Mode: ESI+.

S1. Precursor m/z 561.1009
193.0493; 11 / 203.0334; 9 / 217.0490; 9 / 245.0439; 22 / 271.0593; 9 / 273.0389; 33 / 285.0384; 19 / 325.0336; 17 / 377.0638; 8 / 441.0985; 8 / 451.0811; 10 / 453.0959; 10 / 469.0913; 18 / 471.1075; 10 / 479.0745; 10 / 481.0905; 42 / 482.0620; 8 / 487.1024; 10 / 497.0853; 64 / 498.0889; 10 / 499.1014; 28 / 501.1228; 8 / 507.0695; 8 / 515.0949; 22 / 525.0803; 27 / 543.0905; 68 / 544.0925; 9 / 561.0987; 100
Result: Ion formula C29H21O12+; adduct and structure open. It comes off at 5.6 min.
Peaks:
193.0493 C10H9O4+
203.0334 C11H7O4+
217.0490 C12H9O4+
245.0439 C13H9O5+
271.0593 C15H11O5+
273.0389 C14H9O6+
285.0384 C15H9O6+
325.0336 C17H9O7+
377.0638 C21H13O7+
451.0811 C27H15O7+
453.0959 C27H17O7+
469.0913 C27H17O8+ (loss of C2H4O4)
471.1075 C27H19O8+ (loss of C2H2O4)
479.0745 C28H15O8+ (loss of CH6O4)
481.0905 C28H17O8+ (loss of CH4O4)
482.0620 C27H14O9+•
487.1024 C27H19O9+ (loss of C2H2O3)
497.0853 C28H17O9+ (loss of CH2O2 + H2O)
499.1014 C28H19O9+ (loss of CH2O3)
507.0695 C29H15O9+ (loss of 3 H2O)
515.0949 C28H19O10+ (loss of CH2O2)
525.0803 C29H17O10+ (loss of 2 H2O)
543.0905 C29H19O11+ (loss of H2O)
561.0987 C29H21O12+ (precursor)

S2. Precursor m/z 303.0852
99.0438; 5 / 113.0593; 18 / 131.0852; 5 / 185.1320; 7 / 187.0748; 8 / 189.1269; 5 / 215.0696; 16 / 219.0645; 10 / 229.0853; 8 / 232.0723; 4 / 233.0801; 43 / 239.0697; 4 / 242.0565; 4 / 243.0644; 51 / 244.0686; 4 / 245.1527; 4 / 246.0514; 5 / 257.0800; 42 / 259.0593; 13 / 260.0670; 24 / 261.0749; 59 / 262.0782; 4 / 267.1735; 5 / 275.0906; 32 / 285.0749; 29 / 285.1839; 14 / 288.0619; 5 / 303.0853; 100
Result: Ion formula C16H15O6+; adduct and structure open. It comes off at 5.4 min.
Peaks:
99.0438 C5H7O2+
113.0593 C6H9O2+
131.0852 C10H11+
187.0748 C12H11O2+
215.0696 C13H11O3+ (loss of C3H4O3)
219.0645 C12H11O4+ (loss of C4H4O2)
229.0853 C14H13O3+ (loss of C2H2O3)
233.0801 C13H13O4+ (loss of C3H2O2)
239.0697 C15H11O3+ (loss of CH2O2 + H2O)
243.0644 C14H11O4+ (loss of C2H4O2)
257.0800 C15H13O4+ (loss of CH2O2)
259.0593 C14H11O5+ (loss of C2H4O)
260.0670 C14H12O5+•
261.0749 C14H13O5+ (loss of C2H2O)
275.0906 C15H15O5+ (loss of CO)
285.0749 C16H13O5+ (loss of H2O)
303.0853 C16H15O6+ (precursor)

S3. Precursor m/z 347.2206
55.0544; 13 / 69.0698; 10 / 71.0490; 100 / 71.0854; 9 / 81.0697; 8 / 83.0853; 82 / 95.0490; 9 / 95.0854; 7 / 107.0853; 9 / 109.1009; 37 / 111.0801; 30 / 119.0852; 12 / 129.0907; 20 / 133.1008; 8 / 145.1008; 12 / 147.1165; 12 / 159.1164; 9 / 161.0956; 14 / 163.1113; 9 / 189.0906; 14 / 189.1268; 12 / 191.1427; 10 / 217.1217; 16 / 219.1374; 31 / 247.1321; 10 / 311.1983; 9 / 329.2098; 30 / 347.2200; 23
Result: Ion formula C21H31O4+; adduct and structure open. Possibly formed in the source. It comes off at 5.4 min.
Peaks:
55.0544 C4H7+
69.0698 C5H9+
71.0490 C4H7O+
71.0854 C5H11+
81.0697 C6H9+
83.0853 C6H11+
95.0490 C6H7O+
95.0854 C7H11+
107.0853 C8H11+
109.1009 C8H13+
111.0801 C7H11O+
119.0852 C9H11+
129.0907 C7H13O2+
133.1008 C10H13+
145.1008 C11H13+
147.1165 C11H15+
159.1164 C12H15+
161.0956 C11H13O+
163.1113 C11H15O+
189.0906 C12H13O2+
189.1268 C13H17O+
191.1427 C13H19O+
217.1217 C14H17O2+
219.1374 C14H19O2+
247.1321 C15H19O3+
329.2098 C21H29O3+ (loss of H2O)
347.2200 C21H31O4+ (precursor)

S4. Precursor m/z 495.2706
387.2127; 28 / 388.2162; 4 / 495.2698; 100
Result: Likely formula C28H40O6 ([M+Na]+, ion C28H40NaO6+). It comes off at 5.4 min.
Peaks:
387.2127 C21H32NaO5+
495.2698 C28H40NaO6+ (precursor)

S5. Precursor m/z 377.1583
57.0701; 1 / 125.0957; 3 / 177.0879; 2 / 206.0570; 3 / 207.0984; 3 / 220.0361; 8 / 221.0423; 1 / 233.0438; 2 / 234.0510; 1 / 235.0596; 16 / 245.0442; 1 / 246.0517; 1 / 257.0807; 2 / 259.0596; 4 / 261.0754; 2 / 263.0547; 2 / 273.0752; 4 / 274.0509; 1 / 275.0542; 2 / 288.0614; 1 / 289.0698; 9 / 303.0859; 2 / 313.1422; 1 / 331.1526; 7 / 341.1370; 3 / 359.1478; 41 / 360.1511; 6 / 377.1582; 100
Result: Likely formula C20H24O7 ([M+H]+, ion C20H25O7+). It comes off at 5.6 min.
Peaks:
125.0957 C8H13O+
220.0361 C11H8O5+•
233.0438 C12H9O5+
235.0596 C12H11O5+
257.0807 C15H13O4+
259.0596 C14H11O5+
273.0752 C15H13O5+
275.0542 C14H11O6+
289.0698 C15H13O6+ (loss of C5H12O)
303.0859 C16H15O6+ (loss of C4H10O)
331.1526 C19H23O5+ (loss of CH2O2)
341.1370 C20H21O5+ (loss of 2 H2O)
359.1478 C20H23O6+ (loss of H2O)
377.1582 C20H25O7+ (precursor)

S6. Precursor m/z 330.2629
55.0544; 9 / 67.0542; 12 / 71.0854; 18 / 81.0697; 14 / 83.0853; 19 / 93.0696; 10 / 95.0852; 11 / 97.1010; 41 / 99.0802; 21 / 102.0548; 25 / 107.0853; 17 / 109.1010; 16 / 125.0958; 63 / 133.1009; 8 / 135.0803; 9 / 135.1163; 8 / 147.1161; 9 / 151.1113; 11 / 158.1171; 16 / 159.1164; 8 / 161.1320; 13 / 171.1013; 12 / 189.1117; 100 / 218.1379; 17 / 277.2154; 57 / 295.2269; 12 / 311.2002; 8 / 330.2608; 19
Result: Ion formula C18H36NO4+; adduct and structure open. It comes off at 5.6 min.
Peaks:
55.0544 C4H7+
67.0542 C5H7+
71.0854 C5H11+
81.0697 C6H9+
83.0853 C6H11+
93.0696 C7H9+
95.0852 C7H11+
97.1010 C7H13+
99.0802 C6H11O+
107.0853 C8H11+
109.1010 C8H13+
125.0958 C8H13O+
133.1009 C10H13+
135.0803 C9H11O+
135.1163 C10H15+
147.1161 C11H15+
151.1113 C10H15O+
158.1171 C8H16NO2+
159.1164 C12H15+
161.1320 C12H17+
171.1013 C9H15O3+
189.1117 C9H17O4+
218.1379 C10H20NO4+
277.2154 C18H29O2+ (loss of 2 H2O + NH3)
295.2269 C18H31O3+ (loss of H2O + NH3)
330.2608 C18H36NO4+ (precursor)

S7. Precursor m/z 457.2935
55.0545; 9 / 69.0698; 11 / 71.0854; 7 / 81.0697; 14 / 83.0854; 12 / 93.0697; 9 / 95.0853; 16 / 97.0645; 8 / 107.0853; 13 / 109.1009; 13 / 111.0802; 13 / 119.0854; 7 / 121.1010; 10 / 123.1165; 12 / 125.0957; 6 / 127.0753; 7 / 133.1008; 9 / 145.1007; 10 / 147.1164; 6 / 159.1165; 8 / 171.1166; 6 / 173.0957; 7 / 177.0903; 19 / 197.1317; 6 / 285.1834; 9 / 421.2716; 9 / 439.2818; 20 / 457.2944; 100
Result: Tentative composition C28H41O5+. It comes off at 5.5 min.
Peaks:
55.0545 C4H7+
69.0698 C5H9+
71.0854 C5H11+
81.0697 C6H9+
83.0854 C6H11+
93.0697 C7H9+
95.0853 C7H11+
97.0645 C6H9O+
107.0853 C8H11+
109.1009 C8H13+
111.0802 C7H11O+
119.0854 C9H11+
121.1010 C9H13+
123.1165 C9H15+
125.0957 C8H13O+
127.0753 C7H11O2+
133.1008 C10H13+
145.1007 C11H13+
147.1164 C11H15+
159.1165 C12H15+
171.1166 C13H15+
173.0957 C12H13O+
177.0903 C11H13O2+
197.1317 C15H17+
285.1834 C19H25O2+
421.2716 C28H37O3+ (loss of 2 H2O)
439.2818 C28H39O4+ (loss of H2O)
457.2944 C28H41O5+ (precursor)

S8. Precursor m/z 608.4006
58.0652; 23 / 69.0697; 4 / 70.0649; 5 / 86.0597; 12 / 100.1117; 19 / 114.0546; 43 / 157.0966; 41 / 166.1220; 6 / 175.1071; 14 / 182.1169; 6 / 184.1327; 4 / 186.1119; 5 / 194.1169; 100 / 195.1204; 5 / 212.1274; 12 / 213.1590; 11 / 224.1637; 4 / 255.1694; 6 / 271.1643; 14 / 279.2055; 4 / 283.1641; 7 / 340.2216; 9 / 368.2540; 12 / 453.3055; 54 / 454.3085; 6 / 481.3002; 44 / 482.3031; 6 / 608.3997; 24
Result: Ion formula C31H54N5O7+; adduct and structure open. Class: Peptidomimetics. It comes off at 5.7 min.
Peaks:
58.0652 C3H8N+
70.0649 C4H8N+
86.0597 C4H8NO+
100.1117 C6H14N+
114.0546 C5H8NO2+
157.0966 C7H13N2O2+
166.1220 C10H16NO+
175.1071 C7H15N2O3+
182.1169 C10H16NO2+
184.1327 C10H18NO2+
186.1119 C9H16NO3+
194.1169 C11H16NO2+
212.1274 C11H18NO3+
213.1590 C11H21N2O2+
224.1637 C13H22NO2+
255.1694 C13H23N2O3+
271.1643 C13H23N2O4+
283.1641 C14H23N2O4+
340.2216 C17H30N3O4+
368.2540 C19H34N3O4+
453.3055 C23H41N4O5+
481.3002 C24H41N4O6+
608.3997 C31H54N5O7+ (precursor)

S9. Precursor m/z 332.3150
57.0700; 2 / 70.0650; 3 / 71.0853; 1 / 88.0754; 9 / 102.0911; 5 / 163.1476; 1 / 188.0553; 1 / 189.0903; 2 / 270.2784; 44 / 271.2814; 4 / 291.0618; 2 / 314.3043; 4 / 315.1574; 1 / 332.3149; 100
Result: Ion formula C19H42NO3+; adduct and structure open. It comes off at 5.6 min.
Peaks:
57.0700 C4H9+
270.2784 C17H36NO+ (loss of C2H6O2)
314.3043 C19H40NO2+ (loss of H2O)
332.3149 C19H42NO3+ (precursor)

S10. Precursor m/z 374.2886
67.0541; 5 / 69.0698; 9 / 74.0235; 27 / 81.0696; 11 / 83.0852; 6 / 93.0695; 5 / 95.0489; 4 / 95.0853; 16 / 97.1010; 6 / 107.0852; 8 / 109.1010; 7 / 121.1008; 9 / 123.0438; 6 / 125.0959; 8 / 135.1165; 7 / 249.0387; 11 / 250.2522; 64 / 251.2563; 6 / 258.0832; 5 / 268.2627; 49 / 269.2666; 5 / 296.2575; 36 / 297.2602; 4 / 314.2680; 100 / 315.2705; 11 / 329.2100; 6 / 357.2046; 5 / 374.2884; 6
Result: Likely formula C20H39NO5 ([M+H]+, ion C20H40NO5+). Class: Carboxylic acids and derivatives. It comes off at 5.6 min.
Peaks:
67.0541 C5H7+
69.0698 C5H9+
74.0235 C2H4NO2+
81.0696 C6H9+
83.0852 C6H11+
93.0695 C7H9+
95.0489 C6H7O+
95.0853 C7H11+
97.1010 C7H13+
107.0852 C8H11+
109.1010 C8H13+
121.1008 C9H13+
123.0438 C7H7O2+
125.0959 C8H13O+
135.1165 C10H15+
250.2522 C17H32N+
268.2627 C17H34NO+
296.2575 C18H34NO2+ (loss of C2H6O3)
314.2680 C18H36NO3+ (loss of C2H4O2)
374.2884 C20H40NO5+ (precursor)
Ranked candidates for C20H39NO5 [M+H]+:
CCCCCCCCCCCCCC(CC(O)C(N)C(=O)O)OC(C)=O (in silico): 12%
something else: 88%

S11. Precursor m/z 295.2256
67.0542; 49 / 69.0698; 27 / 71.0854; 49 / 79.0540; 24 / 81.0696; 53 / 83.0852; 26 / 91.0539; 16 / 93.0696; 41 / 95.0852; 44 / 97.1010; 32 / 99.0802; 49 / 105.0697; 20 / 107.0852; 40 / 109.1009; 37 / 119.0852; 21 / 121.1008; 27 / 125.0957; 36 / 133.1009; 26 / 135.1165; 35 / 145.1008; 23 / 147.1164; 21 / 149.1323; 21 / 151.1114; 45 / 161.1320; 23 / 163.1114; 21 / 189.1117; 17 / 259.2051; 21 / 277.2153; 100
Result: Likely formula C18H30O3 ([M+H]+, ion C18H31O3+). Class: Fatty Acyls. It comes off at 5.6 min.
Peaks:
67.0542 C5H7+
69.0698 C5H9+
71.0854 C5H11+
79.0540 C6H7+
81.0696 C6H9+
83.0852 C6H11+
91.0539 C7H7+
93.0696 C7H9+
95.0852 C7H11+
97.1010 C7H13+
99.0802 C6H11O+
105.0697 C8H9+
107.0852 C8H11+
109.1009 C8H13+
119.0852 C9H11+
121.1008 C9H13+
125.0957 C8H13O+
133.1009 C10H13+
135.1165 C10H15+
145.1008 C11H13+
147.1164 C11H15+
149.1323 C11H17+
151.1114 C10H15O+
161.1320 C12H17+
163.1114 C11H15O+
259.2051 C18H27O+ (loss of 2 H2O)
277.2153 C18H29O2+ (loss of H2O)

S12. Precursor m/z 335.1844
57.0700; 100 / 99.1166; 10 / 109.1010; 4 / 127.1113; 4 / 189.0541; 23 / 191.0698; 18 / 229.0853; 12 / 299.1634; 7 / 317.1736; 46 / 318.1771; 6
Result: Ion formula C19H27O5+; adduct and structure open. It comes off at 5.7 min.
Peaks:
57.0700 C4H9+
99.1166 C7H15+
189.0541 C11H9O3+
191.0698 C11H11O3+
299.1634 C19H23O3+ (loss of 2 H2O)
317.1736 C19H25O4+ (loss of H2O)

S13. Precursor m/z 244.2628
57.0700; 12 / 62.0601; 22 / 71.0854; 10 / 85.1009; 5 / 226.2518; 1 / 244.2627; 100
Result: Likely formula C15H33NO ([M+H]+, ion C15H34NO+). It comes off at 5.5 min.
Peaks:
57.0700 C4H9+
62.0601 C2H8NO+
71.0854 C5H11+
85.1009 C6H13+
244.2627 C15H34NO+ (precursor)
Ranked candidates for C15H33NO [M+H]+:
2-(tridecan-2-ylamino)ethanol, CCCCCCCCCCCC(C)NCCO: 16%
something else: 84%

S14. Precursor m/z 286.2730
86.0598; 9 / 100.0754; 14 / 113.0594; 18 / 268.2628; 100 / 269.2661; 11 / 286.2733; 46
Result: Likely formula C17H35NO2 ([M+H]+, ion C17H36NO2+). It comes off at 5.7 min.
Peaks:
86.0598 C4H8NO+
100.0754 C5H10NO+
113.0594 C6H9O2+
268.2628 C17H34NO+ (loss of H2O)
286.2733 C17H36NO2+ (precursor)

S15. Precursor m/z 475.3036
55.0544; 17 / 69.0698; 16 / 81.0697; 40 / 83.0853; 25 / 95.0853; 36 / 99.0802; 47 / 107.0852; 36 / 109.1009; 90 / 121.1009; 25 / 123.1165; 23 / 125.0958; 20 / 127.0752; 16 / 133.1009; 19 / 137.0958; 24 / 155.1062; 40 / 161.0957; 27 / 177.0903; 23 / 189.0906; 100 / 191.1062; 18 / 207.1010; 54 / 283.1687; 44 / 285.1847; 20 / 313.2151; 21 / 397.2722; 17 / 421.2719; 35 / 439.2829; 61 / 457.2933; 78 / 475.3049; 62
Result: Ion formula C28H43O6+; adduct and structure open. It comes off at 5.6 min.
Peaks:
55.0544 C4H7+
69.0698 C5H9+
81.0697 C6H9+
83.0853 C6H11+
95.0853 C7H11+
99.0802 C6H11O+
107.0852 C8H11+
109.1009 C8H13+
121.1009 C9H13+
123.1165 C9H15+
125.0958 C8H13O+
127.0752 C7H11O2+
133.1009 C10H13+
137.0958 C9H13O+
155.1062 C9H15O2+
161.0957 C11H13O+
177.0903 C11H13O2+
189.0906 C12H13O2+
191.1062 C12H15O2+
207.1010 C12H15O3+
283.1687 C19H23O2+
285.1847 C19H25O2+
313.2151 C21H29O2+
397.2722 C26H37O3+ (loss of C2H6O3)
421.2719 C28H37O3+ (loss of 3 H2O)
439.2829 C28H39O4+ (loss of 2 H2O)
457.2933 C28H41O5+ (loss of H2O)
475.3049 C28H43O6+ (precursor)

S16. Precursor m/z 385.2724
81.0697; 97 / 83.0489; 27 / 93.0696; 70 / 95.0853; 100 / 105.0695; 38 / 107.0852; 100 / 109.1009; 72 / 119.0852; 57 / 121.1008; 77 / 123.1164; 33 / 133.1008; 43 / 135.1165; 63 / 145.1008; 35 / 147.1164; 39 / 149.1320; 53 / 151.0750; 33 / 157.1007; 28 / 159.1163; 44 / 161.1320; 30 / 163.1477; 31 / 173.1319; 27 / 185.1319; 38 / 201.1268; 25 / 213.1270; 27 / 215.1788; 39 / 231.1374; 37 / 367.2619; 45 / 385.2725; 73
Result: Ion formula C25H37O3+; adduct and structure open. It comes off at 5.6 min.
Peaks:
81.0697 C6H9+
83.0489 C5H7O+
93.0696 C7H9+
95.0853 C7H11+
105.0695 C8H9+
107.0852 C8H11+
109.1009 C8H13+
119.0852 C9H11+
121.1008 C9H13+
123.1164 C9H15+
133.1008 C10H13+
135.1165 C10H15+
145.1008 C11H13+
147.1164 C11H15+
149.1320 C11H17+
151.0750 C9H11O2+
157.1007 C12H13+
159.1163 C12H15+
161.1320 C12H17+
163.1477 C12H19+
173.1319 C13H17+
185.1319 C14H17+
201.1268 C14H17O+
213.1270 C15H17O+
215.1788 C16H23+
231.1374 C15H19O2+
367.2619 C25H35O2+ (loss of H2O)
385.2725 C25H37O3+ (precursor)

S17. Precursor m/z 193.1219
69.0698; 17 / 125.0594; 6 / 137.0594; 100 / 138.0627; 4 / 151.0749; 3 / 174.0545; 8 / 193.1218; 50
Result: Ion formula C12H17O2+; adduct and structure open. Possibly formed in the source. It comes off at 5.7 min.
Peaks:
69.0698 C5H9+
125.0594 C7H9O2+ (loss of C5H8)
137.0594 C8H9O2+ (loss of C4H8)
193.1218 C12H17O2+ (precursor)

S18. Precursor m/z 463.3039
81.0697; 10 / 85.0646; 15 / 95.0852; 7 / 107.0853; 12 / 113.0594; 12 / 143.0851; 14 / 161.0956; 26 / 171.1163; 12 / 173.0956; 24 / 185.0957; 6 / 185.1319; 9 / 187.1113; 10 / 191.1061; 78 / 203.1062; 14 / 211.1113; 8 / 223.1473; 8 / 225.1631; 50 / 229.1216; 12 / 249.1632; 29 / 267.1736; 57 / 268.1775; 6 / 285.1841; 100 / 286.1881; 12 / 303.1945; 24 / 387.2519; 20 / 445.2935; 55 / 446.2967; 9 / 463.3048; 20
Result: Ion formula C27H43O6+; adduct and structure open. Class: Steroids and steroid derivatives. It comes off at 5.4 min.
Peaks:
81.0697 C6H9+
85.0646 C5H9O+
95.0852 C7H11+
107.0853 C8H11+
113.0594 C6H9O2+
143.0851 C11H11+
161.0956 C11H13O+
171.1163 C13H15+
173.0956 C12H13O+
185.0957 C13H13O+
185.1319 C14H17+
187.1113 C13H15O+
191.1061 C12H15O2+
203.1062 C13H15O2+
211.1113 C15H15O+
223.1473 C17H19+
225.1631 C17H21+
229.1216 C15H17O2+
249.1632 C19H21+
285.1841 C19H25O2+
303.1945 C19H27O3+
387.2519 C24H35O4+ (loss of C3H8O2)
445.2935 C27H41O5+ (loss of H2O)
463.3048 C27H43O6+ (precursor)

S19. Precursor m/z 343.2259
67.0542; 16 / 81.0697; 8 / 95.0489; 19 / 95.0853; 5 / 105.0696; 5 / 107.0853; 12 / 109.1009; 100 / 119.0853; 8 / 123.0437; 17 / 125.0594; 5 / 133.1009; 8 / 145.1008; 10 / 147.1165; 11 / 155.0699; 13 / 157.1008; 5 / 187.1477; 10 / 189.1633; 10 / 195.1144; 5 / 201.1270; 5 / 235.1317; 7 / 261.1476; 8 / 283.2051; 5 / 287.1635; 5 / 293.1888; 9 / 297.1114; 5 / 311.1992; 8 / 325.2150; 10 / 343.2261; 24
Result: Ion formula C22H31O3+; adduct and structure open. Class: Prenol lipids. It comes off at 5.6 min.
Peaks:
67.0542 C5H7+
81.0697 C6H9+
95.0489 C6H7O+
95.0853 C7H11+
105.0696 C8H9+
107.0853 C8H11+
109.1009 C8H13+
119.0853 C9H11+
123.0437 C7H7O2+
125.0594 C7H9O2+
133.1009 C10H13+
145.1008 C11H13+
147.1165 C11H15+
155.0699 C8H11O3+
157.1008 C12H13+
187.1477 C14H19+
189.1633 C14H21+
201.1270 C14H17O+
235.1317 C14H19O3+
261.1476 C16H21O3+ (loss of C6H10)
283.2051 C20H27O+ (loss of C2H4O2)
287.1635 C18H23O3+ (loss of C4H8)
293.1888 C21H25O+ (loss of CH6O2)
311.1992 C21H27O2+ (loss of CH4O)
325.2150 C22H29O2+ (loss of H2O)
343.2261 C22H31O3+ (precursor)

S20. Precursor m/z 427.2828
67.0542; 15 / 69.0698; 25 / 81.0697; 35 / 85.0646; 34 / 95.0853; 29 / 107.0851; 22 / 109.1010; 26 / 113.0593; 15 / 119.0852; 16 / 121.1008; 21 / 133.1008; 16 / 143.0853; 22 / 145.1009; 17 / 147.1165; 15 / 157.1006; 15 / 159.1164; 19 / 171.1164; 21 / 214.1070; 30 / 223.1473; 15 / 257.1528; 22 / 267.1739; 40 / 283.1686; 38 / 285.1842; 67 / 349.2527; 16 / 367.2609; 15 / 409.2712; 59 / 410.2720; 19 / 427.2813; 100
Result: Ion formula C27H39O4+; adduct and structure open. It comes off at 5.7 min.
Peaks:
67.0542 C5H7+
69.0698 C5H9+
81.0697 C6H9+
85.0646 C5H9O+
95.0853 C7H11+
107.0851 C8H11+
109.1010 C8H13+
113.0593 C6H9O2+
119.0852 C9H11+
121.1008 C9H13+
133.1008 C10H13+
143.0853 C11H11+
145.1009 C11H13+
147.1165 C11H15+
157.1006 C12H13+
159.1164 C12H15+
171.1164 C13H15+
223.1473 C17H19+
257.1528 C17H21O2+
267.1739 C19H23O+
283.1686 C19H23O2+
285.1842 C19H25O2+
349.2527 C25H33O+ (loss of C2H6O3)
367.2609 C25H35O2+ (loss of C2H4O2)
409.2712 C27H37O3+ (loss of H2O)
427.2813 C27H39O4+ (precursor)

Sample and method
Organism or sample type: Alternaria
Acquired on: Q Exactive
Study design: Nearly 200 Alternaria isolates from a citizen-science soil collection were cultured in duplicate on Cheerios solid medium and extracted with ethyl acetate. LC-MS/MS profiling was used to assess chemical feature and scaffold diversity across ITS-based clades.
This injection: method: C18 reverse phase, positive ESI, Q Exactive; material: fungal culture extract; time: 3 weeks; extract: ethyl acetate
Study: Chemical and Genetic Fungal Diversity
Repository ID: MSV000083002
